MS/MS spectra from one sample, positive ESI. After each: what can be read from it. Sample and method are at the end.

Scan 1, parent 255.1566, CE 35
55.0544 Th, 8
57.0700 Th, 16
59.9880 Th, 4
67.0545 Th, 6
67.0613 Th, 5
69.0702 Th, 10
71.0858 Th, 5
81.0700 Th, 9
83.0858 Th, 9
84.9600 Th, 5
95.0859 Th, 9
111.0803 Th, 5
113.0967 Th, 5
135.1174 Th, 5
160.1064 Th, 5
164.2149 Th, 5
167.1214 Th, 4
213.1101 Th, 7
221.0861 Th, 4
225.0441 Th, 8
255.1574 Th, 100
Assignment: The ion is C12H24NaO4+. Another ion of the same compound would help confirm this. Estimated probability 0.96. Retention 12.3 min.
Assigned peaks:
- m/z 55.0544 C4H7+
- m/z 57.0700 C4H9+
- m/z 67.0545 C5H7+
- m/z 69.0702 C5H9+
- m/z 71.0858 C5H11+
- m/z 81.0700 C6H9+
- m/z 83.0858 C6H11+
- m/z 95.0859 C7H11+
- m/z 111.0803 C7H11O+
- m/z 113.0967 C7H13O+
- m/z 135.1174 C10H15+
- m/z 213.1101 C9H18NaO4+
- m/z 255.1574 C12H24NaO4+ precursor

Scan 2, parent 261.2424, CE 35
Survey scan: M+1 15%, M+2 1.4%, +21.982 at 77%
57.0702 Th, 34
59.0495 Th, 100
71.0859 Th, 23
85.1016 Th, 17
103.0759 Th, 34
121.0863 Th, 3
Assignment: Ion C15H33O3+, likely [M+H]+ of C15H32O3; structure open. Class: Organooxygen compounds. Estimated probability 0.97. Retention 12.3 min.
Possible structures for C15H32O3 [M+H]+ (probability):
- 1-[2-(2-methoxyethoxy)ethoxy]decane, CCCCCCCCCCOCCOCCOC, p=45%
- not listed, p=55%
Assigned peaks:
- m/z 57.0702 C4H9+
- m/z 59.0495 C3H7O+
- m/z 71.0859 C5H11+
- m/z 85.1016 C6H13+
- m/z 103.0759 C5H11O2+

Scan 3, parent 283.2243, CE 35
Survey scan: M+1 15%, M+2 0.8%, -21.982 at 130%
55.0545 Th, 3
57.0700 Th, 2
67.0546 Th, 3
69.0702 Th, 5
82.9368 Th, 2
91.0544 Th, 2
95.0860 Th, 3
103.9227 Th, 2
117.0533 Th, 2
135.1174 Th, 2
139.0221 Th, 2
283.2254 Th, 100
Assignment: Ion C15H32NaO3+, likely [M+Na]+ of C15H32O3; structure open. Another ion of the same compound would help confirm this. Estimated probability 0.90. Retention 12.3 min.
Assigned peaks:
- m/z 55.0545 C4H7+
- m/z 57.0700 C4H9+
- m/z 67.0546 C5H7+
- m/z 69.0702 C5H9+
- m/z 95.0860 C7H11+
- m/z 135.1174 C10H15+
- m/z 283.2254 C15H32NaO3+ precursor

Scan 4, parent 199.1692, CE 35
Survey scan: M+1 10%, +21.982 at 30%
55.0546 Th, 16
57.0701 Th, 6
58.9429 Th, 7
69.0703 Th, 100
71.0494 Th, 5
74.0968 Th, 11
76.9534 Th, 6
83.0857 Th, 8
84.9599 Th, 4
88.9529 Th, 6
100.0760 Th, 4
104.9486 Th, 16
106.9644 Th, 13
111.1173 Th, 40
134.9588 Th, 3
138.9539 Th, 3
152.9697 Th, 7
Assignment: The ion is C12H23O2+. Estimated probability 1.00. Retention 12.3 min.
Assigned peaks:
- m/z 55.0546 C4H7+
- m/z 57.0701 C4H9+
- m/z 69.0703 C5H9+
- m/z 71.0494 C4H7O+
- m/z 83.0857 C6H11+
- m/z 111.1173 C8H15+

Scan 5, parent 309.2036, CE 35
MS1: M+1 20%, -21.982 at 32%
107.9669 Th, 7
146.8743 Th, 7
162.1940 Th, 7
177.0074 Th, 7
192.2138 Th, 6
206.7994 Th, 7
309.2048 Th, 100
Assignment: Unassigned. Retention 12.3 min.

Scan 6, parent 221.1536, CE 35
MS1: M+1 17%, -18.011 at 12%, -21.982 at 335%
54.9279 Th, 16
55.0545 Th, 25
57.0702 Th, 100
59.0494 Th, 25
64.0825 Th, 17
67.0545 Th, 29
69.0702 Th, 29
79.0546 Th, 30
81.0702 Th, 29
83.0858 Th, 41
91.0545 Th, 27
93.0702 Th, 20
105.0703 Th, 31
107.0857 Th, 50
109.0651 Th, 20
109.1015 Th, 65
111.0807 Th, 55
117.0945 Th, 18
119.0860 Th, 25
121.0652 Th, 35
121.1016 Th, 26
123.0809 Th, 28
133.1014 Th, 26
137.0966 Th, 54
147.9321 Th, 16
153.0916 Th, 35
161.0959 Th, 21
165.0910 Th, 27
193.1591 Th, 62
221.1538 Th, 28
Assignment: The ion is C14H21O2+. Estimated probability 1.00. Retention 12.3 min.
Assigned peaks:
- m/z 55.0545 C4H7+
- m/z 57.0702 C4H9+
- m/z 59.0494 C3H7O+
- m/z 67.0545 C5H7+
- m/z 69.0702 C5H9+
- m/z 79.0546 C6H7+
- m/z 81.0702 C6H9+
- m/z 83.0858 C6H11+
- m/z 91.0545 C7H7+
- m/z 93.0702 C7H9+
- m/z 105.0703 C8H9+
- m/z 107.0857 C8H11+
- m/z 109.0651 C7H9O+
- m/z 109.1015 C8H13+
- m/z 111.0807 C7H11O+
- m/z 119.0860 C9H11+
- m/z 121.0652 C8H9O+
- m/z 121.1016 C9H13+
- m/z 123.0809 C8H11O+
- m/z 133.1014 C10H13+
- m/z 137.0966 C9H13O+
- m/z 153.0916 C9H13O2+
- m/z 161.0959 C11H13O+
- m/z 165.0910 C10H13O2+
- m/z 193.1591 C13H21O+
- m/z 221.1538 C14H21O2+ precursor

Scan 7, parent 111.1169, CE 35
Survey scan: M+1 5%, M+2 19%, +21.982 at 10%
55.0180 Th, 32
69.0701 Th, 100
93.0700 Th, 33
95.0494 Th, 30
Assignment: The ion is C8H15+. Estimated probability 0.96. Retention 12.3 min.
Assigned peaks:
- m/z 69.0701 C5H9+

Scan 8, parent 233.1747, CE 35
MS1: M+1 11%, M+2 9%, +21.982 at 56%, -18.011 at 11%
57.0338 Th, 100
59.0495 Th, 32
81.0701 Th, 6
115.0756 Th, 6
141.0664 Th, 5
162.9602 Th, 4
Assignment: The ion is C12H25O4+. Estimated probability 0.98. Retention 12.4 min.
Possible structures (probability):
- C=CCOCC(C)OCC(C)OCC(C)O as [M+H]+, p=5%
- Tetrapropylene glycol, CC(O)COC(C)COC(C)COC(C)CO as [M+H-H2O]+, p=5%
- not listed, p=90%
Assigned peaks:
- m/z 57.0338 C3H5O+
- m/z 59.0495 C3H7O+
- m/z 81.0701 C6H9+
- m/z 115.0756 C6H11O2+

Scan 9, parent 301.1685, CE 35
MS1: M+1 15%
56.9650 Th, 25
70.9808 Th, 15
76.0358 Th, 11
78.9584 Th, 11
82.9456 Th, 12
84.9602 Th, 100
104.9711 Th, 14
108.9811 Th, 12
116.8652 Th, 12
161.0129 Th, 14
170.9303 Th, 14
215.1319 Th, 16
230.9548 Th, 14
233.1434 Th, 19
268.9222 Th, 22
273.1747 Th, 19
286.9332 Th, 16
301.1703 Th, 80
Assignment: No annotation. Retention 12.4 min.

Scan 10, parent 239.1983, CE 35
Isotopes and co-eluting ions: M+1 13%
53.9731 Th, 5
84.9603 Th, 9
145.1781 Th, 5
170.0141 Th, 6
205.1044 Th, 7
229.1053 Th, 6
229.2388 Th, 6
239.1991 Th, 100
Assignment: Unknown. Retention 12.4 min.

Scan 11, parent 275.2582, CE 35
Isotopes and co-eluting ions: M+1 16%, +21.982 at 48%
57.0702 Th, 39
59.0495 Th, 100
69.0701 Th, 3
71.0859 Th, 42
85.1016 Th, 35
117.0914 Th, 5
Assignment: Ion C16H35O3+, likely [M+H]+ of C16H34O3; structure open. Estimated probability 0.99. Retention 12.4 min.
Possible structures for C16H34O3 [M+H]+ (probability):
- 1-(1-decoxypropan-2-yloxy)propan-2-ol, CCCCCCCCCCOCC(C)OCC(C)O, p=11%
- CC(C)CCCC(C)CCOCC(C)OCC(C)O (in silico), p=8%
- not listed, p=81%
Assigned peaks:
- m/z 57.0702 C4H9+
- m/z 59.0495 C3H7O+
- m/z 71.0859 C5H11+
- m/z 85.1016 C6H13+
- m/z 117.0914 C6H13O2+

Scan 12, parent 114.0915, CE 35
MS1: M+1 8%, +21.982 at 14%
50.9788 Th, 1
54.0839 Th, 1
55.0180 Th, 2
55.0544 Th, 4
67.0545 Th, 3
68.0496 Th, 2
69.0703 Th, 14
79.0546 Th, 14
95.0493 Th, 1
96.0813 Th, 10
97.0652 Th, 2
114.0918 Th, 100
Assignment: The ion is C6H12NO+. Estimated probability 1.00. Retention 12.4 min.
Assigned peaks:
- m/z 55.0180 C3H3O+
- m/z 55.0544 C4H7+
- m/z 67.0545 C5H7+
- m/z 68.0496 C4H6N+
- m/z 69.0703 C5H9+
- m/z 79.0546 C6H7+
- m/z 96.0813 C6H10N+
- m/z 97.0652 C6H9O+
- m/z 114.0918 C6H12NO+ precursor

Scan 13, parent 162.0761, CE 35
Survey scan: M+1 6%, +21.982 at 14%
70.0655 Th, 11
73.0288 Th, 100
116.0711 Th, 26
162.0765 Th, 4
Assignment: The ion is C6H12NO4+. Estimated probability 0.99. Retention 12.4 min.
Assigned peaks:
- m/z 70.0655 C4H8N+
- m/z 73.0288 C3H5O2+
- m/z 116.0711 C5H10NO2+
- m/z 162.0765 C6H12NO4+ precursor

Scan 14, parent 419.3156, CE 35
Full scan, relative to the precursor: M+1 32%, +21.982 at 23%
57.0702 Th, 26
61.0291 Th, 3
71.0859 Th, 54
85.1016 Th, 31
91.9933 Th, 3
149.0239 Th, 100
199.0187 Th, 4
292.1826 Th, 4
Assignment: Ion C26H43O4+; neutral C26H42O4, RDBE 6; structure open. Retention 12.4 min.
Assigned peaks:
- m/z 57.0702 C4H9+
- m/z 71.0859 C5H11+
- m/z 85.1016 C6H13+
- m/z 149.0239 C8H5O3+

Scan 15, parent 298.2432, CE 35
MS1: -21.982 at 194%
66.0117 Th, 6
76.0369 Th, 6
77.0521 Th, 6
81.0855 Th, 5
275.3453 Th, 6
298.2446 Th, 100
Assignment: Not annotated. Retention 12.4 min.

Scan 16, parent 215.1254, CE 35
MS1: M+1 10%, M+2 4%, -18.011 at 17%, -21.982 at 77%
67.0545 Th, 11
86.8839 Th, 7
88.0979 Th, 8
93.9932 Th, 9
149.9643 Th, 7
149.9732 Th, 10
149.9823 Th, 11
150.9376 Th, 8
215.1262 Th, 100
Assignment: Unassigned. Retention 12.4 min.

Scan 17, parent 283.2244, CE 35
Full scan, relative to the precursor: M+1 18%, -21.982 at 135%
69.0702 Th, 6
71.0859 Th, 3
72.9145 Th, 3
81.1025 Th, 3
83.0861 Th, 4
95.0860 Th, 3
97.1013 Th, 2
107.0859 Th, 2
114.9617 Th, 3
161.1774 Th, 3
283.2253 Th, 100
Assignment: Ion C15H32NaO3+, likely [M+Na]+ of C15H32O3; structure open. Class: Organooxygen compounds. Another ion of the same compound would help confirm this. Estimated probability 0.90. Retention 12.4 min.
Assigned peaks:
- m/z 69.0702 C5H9+
- m/z 71.0859 C5H11+
- m/z 83.0861 C6H11+
- m/z 95.0860 C7H11+
- m/z 97.1013 C7H13+
- m/z 107.0859 C8H11+
- m/z 283.2253 C15H32NaO3+ precursor

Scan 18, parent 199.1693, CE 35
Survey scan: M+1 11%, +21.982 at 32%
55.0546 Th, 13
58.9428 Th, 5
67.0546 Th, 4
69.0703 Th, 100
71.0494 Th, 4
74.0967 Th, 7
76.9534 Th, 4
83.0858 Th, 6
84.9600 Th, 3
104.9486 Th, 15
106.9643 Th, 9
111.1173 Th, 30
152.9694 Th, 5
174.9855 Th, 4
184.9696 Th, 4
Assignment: The ion is C12H23O2+. Estimated probability 1.00. Retention 12.4 min.
Assigned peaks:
- m/z 55.0546 C4H7+
- m/z 69.0703 C5H9+
- m/z 71.0494 C4H7O+
- m/z 83.0858 C6H11+
- m/z 111.1173 C8H15+

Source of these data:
Sample origin: Vibrio cholerae
Mass spectrometer: Thermo Fusion Orbitrap
Material: bacterial cells
Strain: N16961 background
Method: rp pos
Sample: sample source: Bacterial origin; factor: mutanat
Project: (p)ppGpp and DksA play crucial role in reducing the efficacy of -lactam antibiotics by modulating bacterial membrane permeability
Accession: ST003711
